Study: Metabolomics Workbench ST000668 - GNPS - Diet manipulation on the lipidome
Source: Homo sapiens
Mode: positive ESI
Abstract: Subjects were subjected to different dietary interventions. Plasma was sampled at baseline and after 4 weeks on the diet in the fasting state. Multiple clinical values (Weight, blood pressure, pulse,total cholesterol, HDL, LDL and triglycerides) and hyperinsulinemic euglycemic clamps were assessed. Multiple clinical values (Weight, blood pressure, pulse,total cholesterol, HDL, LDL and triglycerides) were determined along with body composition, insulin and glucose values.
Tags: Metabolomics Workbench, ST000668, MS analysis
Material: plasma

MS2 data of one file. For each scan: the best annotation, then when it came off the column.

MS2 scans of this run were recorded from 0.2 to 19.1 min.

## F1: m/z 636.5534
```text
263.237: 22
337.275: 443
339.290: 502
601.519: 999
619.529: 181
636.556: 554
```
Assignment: DG 18:1_18:2, C39H70O5, [M+NH4]+; diacylglycerol by its class-specific fragments. tR 7.7 min.
Assigned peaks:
636.556 precursor
619.529 C39H71O5+
601.519 C39H69O4+
339.290 C21H39O3+
337.275 C21H37O3+

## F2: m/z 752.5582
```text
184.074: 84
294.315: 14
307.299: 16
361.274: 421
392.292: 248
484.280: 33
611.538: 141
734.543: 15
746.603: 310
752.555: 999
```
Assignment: Ion formula C43H79NO7P+; adduct and structure open. (p = 0.99). tR 7.4 min.
Assigned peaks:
752.555 precursor
611.538 C41H71O3+
484.280 C25H43NO6P+
361.274 C23H37O3+
184.074 C5H15NO4P+

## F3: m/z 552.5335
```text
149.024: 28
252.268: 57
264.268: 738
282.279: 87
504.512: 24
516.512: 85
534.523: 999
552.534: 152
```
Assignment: Cer 18:1;O2/17:0, C35H69NO3, [M+H]+; ceramide by its class-specific fragments. tR 7.3 min.
Assigned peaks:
552.534 precursor
534.523 C35H68NO2+
516.512 C35H66NO+
282.279 C18H36NO+
264.268 C18H34N+
252.268 C17H34N+

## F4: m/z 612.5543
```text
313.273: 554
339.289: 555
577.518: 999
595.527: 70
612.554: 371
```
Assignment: Level 3: DG 16:0_18:1 | C37H70O5 | [M+NH4]+. tR 8.0 min.
Assigned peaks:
612.554 precursor
595.527 C37H71O5+
577.518 C37H69O4+
339.289 C21H39O3+
313.273 C19H37O3+

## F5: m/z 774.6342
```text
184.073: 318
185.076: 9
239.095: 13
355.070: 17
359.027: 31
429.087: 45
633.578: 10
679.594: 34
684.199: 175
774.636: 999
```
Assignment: ether phosphatidylcholine; PC O-36:1; C44H88NO7P; [M+H]+. tR 8.1 min.
Assigned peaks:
774.636 precursor
184.073 C5H15NO4P+

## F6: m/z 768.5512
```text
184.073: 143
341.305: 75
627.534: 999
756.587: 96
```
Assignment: Ion formula C43H79NO8P+; adduct and structure open. (p = 0.94). tR 7.1 min.
Assigned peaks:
627.534 C41H71O4+
341.305 C21H41O3+
184.073 C5H15NO4P+

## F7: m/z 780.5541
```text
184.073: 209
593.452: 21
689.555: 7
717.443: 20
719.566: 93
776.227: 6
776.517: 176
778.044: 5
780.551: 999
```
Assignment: [M+H]+ of PC 36:5, C44H78NO8P (rule-based lipid annotation). tR 5.7 min.
Assigned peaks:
780.551 precursor
593.452 C32H66O7P+
184.073 C5H15NO4P+

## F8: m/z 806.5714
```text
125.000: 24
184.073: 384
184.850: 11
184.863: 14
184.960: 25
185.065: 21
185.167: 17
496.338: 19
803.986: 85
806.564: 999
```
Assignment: Fragments are those of a phosphatidylcholine. Mass fits PC 38:6, C46H80NO8P, as [M+H]+. tR 6.3 min.
Assigned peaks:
806.564 precursor
496.338 C24H51NO7P+
184.073 C5H15NO4P+
125.000 C2H6O4P+

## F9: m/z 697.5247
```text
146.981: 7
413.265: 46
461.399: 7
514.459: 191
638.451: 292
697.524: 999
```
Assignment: [M+Na]+ of SM 32:1;O2, C37H75N2O6P. (p = 0.95). tR 5.2 min.
Assigned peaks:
697.524 precursor
638.451 C34H66NNaO6P+

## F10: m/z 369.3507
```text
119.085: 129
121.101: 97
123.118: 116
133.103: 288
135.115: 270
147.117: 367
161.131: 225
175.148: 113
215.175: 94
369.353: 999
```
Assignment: Ion formula C27H45+; adduct and structure open. Likely class: Steroids and steroid derivatives. (p = 0.99). tR 6.1 min.
Assigned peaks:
369.353 precursor
175.148 C13H19+
161.131 C12H17+
147.117 C11H15+
121.101 C9H13+
119.085 C9H11+
Candidates, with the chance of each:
CC(C)CCCC(C)C1CCC2C3C=CC4=CCCCC4(C)C3CCC12C as [M+H]+: 18%
CC(C)CCCC(C)C1CCC2C3C(O)CC4=CCCCC4(C)C3CCC12C as [M+H-H2O]+: 3%
other: 79%

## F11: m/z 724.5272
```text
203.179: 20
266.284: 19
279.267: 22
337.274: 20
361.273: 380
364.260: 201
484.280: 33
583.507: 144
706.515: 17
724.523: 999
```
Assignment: Ion formula C41H75NO7P+; adduct and structure open. Likely class: Glycerophospholipids. (p = 1.00). tR 6.6 min.
Assigned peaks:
724.523 precursor
706.515 C41H73NO6P+
583.507 C39H67O3+
484.280 C25H43NO6P+
364.260 C18H39NO4P+
361.273 C23H37O3+
337.274 C21H37O3+
279.267 C19H35O+
266.284 C18H36N+
203.179 C15H23+

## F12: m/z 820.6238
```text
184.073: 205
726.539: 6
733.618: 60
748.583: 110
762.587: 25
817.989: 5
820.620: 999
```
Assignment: Level 3: PC O-40:6 | C48H86NO7P | [M+H]+. Sum composition; the individual chains are not resolved. tR 7.0 min.
Assigned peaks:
820.620 precursor
762.587 C46H83O6P+•
184.073 C5H15NO4P+

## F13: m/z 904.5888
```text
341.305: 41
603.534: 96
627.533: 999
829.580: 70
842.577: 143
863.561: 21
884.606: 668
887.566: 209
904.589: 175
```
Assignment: Level 3: PI 38:4 | C47H83O13P | [M+NH4]+. tR 5.9 min.
Assigned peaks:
904.589 precursor
887.566 C47H84O13P+
627.533 C41H71O4+
603.534 C39H71O4+
341.305 C21H41O3+

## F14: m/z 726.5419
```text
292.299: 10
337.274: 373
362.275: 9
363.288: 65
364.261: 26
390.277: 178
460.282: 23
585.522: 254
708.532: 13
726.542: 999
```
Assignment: [M+H]+ of PE O-36:4, C41H76NO7P. (p = 0.99). tR 6.9 min.
Assigned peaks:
726.542 precursor
585.522 C39H69O3+
460.282 C23H43NO6P+
363.288 C23H39O3+
337.274 C21H37O3+

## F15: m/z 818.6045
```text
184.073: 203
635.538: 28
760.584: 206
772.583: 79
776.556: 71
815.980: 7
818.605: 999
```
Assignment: ether phosphatidylcholine; PC O-40:7; C48H84NO7P; [M+H]+. tR 6.8 min.
Assigned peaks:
818.605 precursor
776.556 C45H79NO7P+
184.073 C5H15NO4P+

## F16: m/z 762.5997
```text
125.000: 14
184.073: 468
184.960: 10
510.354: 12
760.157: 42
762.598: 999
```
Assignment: [M+H]+ of PC 34:0, C42H84NO8P (rule-based lipid annotation). tR 7.5 min.
Assigned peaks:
762.598 precursor
184.073 C5H15NO4P+

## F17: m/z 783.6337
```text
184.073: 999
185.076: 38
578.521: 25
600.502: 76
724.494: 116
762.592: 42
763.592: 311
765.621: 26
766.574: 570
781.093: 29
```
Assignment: SM 40:3;O2, C45H87N2O6P, [M+H]+; sphingomyelin by its class-specific fragments. tR 6.9 min.
Assigned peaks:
184.073 C5H15NO4P+

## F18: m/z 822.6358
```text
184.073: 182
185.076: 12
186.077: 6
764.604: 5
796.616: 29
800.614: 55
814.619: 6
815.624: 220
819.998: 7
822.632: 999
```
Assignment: Level 3: PC O-40:5 | C48H88NO7P | [M+H]+. tR 7.4 min.
Assigned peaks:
822.632 precursor
796.616 C46H87NO7P+
184.073 C5H15NO4P+

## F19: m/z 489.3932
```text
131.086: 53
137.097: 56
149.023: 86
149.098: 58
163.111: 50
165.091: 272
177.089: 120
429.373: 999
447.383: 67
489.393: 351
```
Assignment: Ion formula C31H53O4+; adduct and structure open. (p = 0.98). tR 5.8 min.
Assigned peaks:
489.393 precursor
447.383 C29H51O3+
429.373 C29H49O2+
165.091 C10H13O2+
163.111 C11H15O+
149.023 C8H5O3+
137.097 C9H13O+
131.086 C10H11+

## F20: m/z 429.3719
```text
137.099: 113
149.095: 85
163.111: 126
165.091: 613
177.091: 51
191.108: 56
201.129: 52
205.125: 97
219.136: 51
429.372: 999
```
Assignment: Ion formula C29H49O2+; adduct and structure open. Likely class: Prenol lipids. (p = 0.97). tR 5.8 min.
Assigned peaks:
429.372 precursor
191.108 C12H15O2+
177.091 C11H13O2+
165.091 C10H13O2+
163.111 C11H15O+
Candidates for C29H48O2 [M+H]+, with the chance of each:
Cc1c(C)c2c(c(C)c1O)CCC(C)(C=CCC(C)CCCC(C)CCCC(C)C)O2: 30%
C=C(C)C(CCC(C)CCCC(C)C)CCC1(C)CCc2c(C)c(O)c(C)c(C)c2O1: 5%
CC(=CCC1=C(C)C(=O)C(C)=C(C)C1=O)CCCC(C)CCCC(C)CCCC(C)C: 4%
other: 61%

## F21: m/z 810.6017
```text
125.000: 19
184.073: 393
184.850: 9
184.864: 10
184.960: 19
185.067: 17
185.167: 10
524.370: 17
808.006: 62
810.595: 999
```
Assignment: Lipid: PC 38:4 (C46H84NO8P, [M+H]+). tR 7.0 min.
Assigned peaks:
810.595 precursor
524.370 C26H55NO7P+
184.073 C5H15NO4P+
125.000 C2H6O4P+
